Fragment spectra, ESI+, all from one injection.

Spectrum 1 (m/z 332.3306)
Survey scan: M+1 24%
strong (>30%): 91.0541 [C7H7+] 332.3308 [C23H42N+ precursor] 58.0650 [C3H8N+]
medium (5-30%): 240.2685 [C16H34N+ (C7H8 lost)]
Interpretation: [M]+ of C23H42N: Benzyl-dimethyl-tetradecylammonium, CCCCCCCCCCCCCC[N+](C)(C)Cc1ccccc1, or an isomer much like it. Class: Benzene and substituted derivatives. Estimated probability 0.97. It comes off at 19.5 min. Energy setting: 50.
Ranked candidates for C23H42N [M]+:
Benzyl-dimethyl-tetradecylammonium, CCCCCCCCCCCCCC[N+](C)(C)Cc1ccccc1: 97%
something else: 3%

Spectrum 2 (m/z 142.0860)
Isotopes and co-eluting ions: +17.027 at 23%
strong (>30%): 70.0651 [C4H8N+ (C3H4O2 lost)] 142.0859 [C7H12NO2+ precursor] 96.0809 [C6H10N+ (CH2O2 lost)]
medium (5-30%): 114.0915 [C6H12NO+ (CO lost)] 87.9045
Interpretation: The ion is C7H12NO2+. Estimated probability 1.00. It comes off at 19.5 min. Energy setting: 50.
Ranked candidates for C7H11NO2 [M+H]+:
CC1OC(=O)C2CCCN12: 18%
something else: 82%

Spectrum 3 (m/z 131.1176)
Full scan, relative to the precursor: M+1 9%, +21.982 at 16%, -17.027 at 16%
strong (>30%): 86.0966 [C5H12N+ (CH3NO lost)] 69.0699 [C5H9+ (CH6N2O lost)] 85.0841 114.0915 [C6H12NO+ (NH3 lost)]
medium (5-30%): 103.0541 72.0805 [C4H10N+ (C2H5NO lost)]
Interpretation: C6H15N2O+; most likely C6H14N2O as [M+H]+. No structure assigned. Class: Carboxylic acids and derivatives. Estimated probability 0.95. It comes off at 19.5 min. Energy setting: 50.
Ranked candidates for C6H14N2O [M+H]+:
N-(5-aminopentyl)formamide, NCCCCCNC=O: 45%
something else: 55%

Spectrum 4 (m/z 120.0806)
strong (>30%): 120.0807 [C8H10N+ precursor] 103.0542 [C8H7+ (NH3 lost)] 74.0599 56.0494 [C3H6N+ (C5H4 lost)]
medium (5-30%): 93.0698 [C7H9+ (HCN lost)] 102.0550 91.0541 [C7H7+ (CH3N lost)]
weak (<5%): 57.0335 77.0385 [C6H5+ (C2H5N lost)] 84.0442
Interpretation: The ion is C8H10N+. Possibly formed in the source. Estimated probability 1.00. It comes off at 19.5 min. Energy setting: 50.

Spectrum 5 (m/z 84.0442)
strong (>30%): 56.0494 [C3H6N+ (CO lost)] 84.0442 [C4H6NO+ precursor]
medium (5-30%): 41.0384 [C3H5+ (HNCO lost)] 46.0507 55.9351 41.9938
Interpretation: The ion is C4H6NO+. Possibly formed in the source. Estimated probability 0.97. It comes off at 19.5 min. Energy setting: 50.

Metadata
Acquired on: Thermo Orbitrap Exploris 240
Sample: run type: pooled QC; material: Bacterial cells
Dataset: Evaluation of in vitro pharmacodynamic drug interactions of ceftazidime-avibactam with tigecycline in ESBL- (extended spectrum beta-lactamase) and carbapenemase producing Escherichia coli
